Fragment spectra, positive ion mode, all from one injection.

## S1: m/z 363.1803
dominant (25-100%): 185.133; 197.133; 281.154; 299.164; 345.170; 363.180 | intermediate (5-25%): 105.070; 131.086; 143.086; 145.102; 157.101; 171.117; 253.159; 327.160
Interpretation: Ion C20H27O6+, likely [M+H]+ of C20H26O6; structure open. (p = 0.91). Eluted at 2.3 min.

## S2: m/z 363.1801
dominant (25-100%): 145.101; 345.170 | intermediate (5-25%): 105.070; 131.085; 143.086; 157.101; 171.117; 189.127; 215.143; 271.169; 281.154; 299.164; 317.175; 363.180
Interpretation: Ion C20H27O6+, likely [M+H]+ of C20H26O6; structure open. (p = 0.91). Eluted at 2.4 min.
Ranked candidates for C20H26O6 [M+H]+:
Nodosin, C=C1C(=O)C23CC1CC(O)C2C12COC(O)C1C(C)(C)CCC2OC3=O (0.08)
CC1CC(O)C23COC4OC(C5=CCOC5=O)CC14C2CCCC31CO1 (0.06)
none of these (0.86)

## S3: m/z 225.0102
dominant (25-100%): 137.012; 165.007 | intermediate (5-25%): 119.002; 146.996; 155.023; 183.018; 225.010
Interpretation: Tentative composition C7H10KN2O2S+. (p = 0.85). Eluted at 2.2 min.

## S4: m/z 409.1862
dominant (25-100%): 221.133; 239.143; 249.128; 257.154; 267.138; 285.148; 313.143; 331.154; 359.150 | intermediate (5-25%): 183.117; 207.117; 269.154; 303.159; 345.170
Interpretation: Ion C21H29O8+, likely [M+H]+ of C21H28O8; structure open. (p = 0.95). Eluted at 2.4 min.

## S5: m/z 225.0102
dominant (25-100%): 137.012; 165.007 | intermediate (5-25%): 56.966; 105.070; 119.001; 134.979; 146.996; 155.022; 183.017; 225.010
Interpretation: Tentative composition C7H10KN2O2S+. (p = 0.85). Eluted at 2.7 min.

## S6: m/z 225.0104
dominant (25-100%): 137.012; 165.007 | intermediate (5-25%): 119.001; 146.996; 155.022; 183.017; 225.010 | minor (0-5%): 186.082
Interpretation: Tentative composition C7H10KN2O2S+. (p = 0.85). Eluted at 2.4 min.

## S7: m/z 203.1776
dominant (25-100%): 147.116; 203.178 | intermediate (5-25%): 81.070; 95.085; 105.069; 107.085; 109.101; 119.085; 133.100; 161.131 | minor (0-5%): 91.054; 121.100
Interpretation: Unassigned. Eluted at 2.6 min.

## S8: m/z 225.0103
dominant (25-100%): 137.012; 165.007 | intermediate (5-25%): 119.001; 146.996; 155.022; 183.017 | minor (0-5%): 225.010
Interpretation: Tentative composition C7H10KN2O2S+. (p = 0.85). Eluted at 2.3 min.

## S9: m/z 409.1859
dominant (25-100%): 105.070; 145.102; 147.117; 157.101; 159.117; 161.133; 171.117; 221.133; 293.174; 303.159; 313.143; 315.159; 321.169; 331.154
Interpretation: Ion C21H29O8+, likely [M+H]+ of C21H28O8; structure open. (p = 0.92). Eluted at 2.2 min.

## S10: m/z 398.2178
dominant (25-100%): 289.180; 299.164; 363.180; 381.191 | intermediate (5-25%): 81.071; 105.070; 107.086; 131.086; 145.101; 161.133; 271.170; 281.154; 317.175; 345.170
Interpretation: Ion C20H32NO7+, likely [M+NH4]+ of C20H28O7; structure open. (p = 0.97). Eluted at 2.3 min.

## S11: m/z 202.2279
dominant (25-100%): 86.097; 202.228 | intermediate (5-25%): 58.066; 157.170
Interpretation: Composition C11H28N3+; not identified further. (p = 1.00). Eluted at 2.7 min.
Ranked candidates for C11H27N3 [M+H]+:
2,6,10-Trimethyl-2,6,10-triazaundecane, CN(C)CCCN(C)CCCN(C)C (0.51)
none of these (0.49)

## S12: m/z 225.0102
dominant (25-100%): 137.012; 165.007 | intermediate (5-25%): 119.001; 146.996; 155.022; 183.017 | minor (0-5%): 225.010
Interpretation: Tentative composition C7H10KN2O2S+. (p = 0.85). Eluted at 2.2 min.

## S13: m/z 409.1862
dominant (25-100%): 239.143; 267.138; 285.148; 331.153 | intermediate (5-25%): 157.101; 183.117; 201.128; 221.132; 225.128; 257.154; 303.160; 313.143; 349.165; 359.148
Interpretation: Ion C21H29O8+, likely [M+H]+ of C21H28O8; structure open. (p = 0.96). Eluted at 2.3 min.

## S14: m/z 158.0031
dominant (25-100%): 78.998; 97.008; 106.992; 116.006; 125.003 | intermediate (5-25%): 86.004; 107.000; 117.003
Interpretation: No annotation. Eluted at 2.3 min.

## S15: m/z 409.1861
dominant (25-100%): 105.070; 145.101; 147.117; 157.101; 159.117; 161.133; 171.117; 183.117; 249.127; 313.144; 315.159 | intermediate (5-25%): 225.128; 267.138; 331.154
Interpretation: Ion C21H29O8+, likely [M+H]+ of C21H28O8; structure open. (p = 0.94). Eluted at 2.2 min.

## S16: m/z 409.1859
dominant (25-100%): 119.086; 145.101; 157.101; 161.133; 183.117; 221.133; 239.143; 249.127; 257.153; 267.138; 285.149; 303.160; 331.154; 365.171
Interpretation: Ion C21H29O8+, likely [M+H]+ of C21H28O8; structure open. (p = 0.94). Eluted at 2.4 min.

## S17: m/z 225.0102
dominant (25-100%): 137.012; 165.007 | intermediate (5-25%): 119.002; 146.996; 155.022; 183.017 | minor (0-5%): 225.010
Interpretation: Tentative composition C7H10KN2O2S+. (p = 0.85). Eluted at 2.3 min.

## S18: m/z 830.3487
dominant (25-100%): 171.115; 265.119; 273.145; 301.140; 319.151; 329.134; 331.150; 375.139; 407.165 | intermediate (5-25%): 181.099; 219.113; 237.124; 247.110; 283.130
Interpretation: Unknown. Eluted at 2.6 min.

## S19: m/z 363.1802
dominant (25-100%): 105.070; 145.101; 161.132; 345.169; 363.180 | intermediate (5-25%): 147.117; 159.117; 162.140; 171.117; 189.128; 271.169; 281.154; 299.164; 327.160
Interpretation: Ion C20H27O6+, likely [M+H]+ of C20H26O6; structure open. (p = 0.92). Eluted at 2.7 min.
Ranked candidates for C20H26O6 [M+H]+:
CC1CC(O)C23COC4OC(C5=CCOC5=O)CC14C2CCCC31CO1 (0.10)
CC1CC(O)C23COC4OC(C5=CC(=O)OC5)CC14C2CCCC31CO1 (0.04)
CC1CC(O)C23COC2(CO)CCCC3C12CC(c1ccoc1)OC2=O (0.03)
none of these (0.83)

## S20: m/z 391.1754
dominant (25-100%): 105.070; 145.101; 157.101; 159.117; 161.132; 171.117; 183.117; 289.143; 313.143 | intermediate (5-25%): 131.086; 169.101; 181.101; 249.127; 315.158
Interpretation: Ion C21H27O7+, likely [M+H]+ of C21H26O7; structure open. (p = 0.91). Eluted at 2.2 min.

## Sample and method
Sample origin: Tabernaemontana coffeoides
MS platform: Q Exactive
Study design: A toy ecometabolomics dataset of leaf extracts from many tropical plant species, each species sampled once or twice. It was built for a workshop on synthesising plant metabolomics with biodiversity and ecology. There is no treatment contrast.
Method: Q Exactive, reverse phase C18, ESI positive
Extract: ethyl acetate (100%)
Material: leaves
Data set: sdiv ecometabolomics toydataset
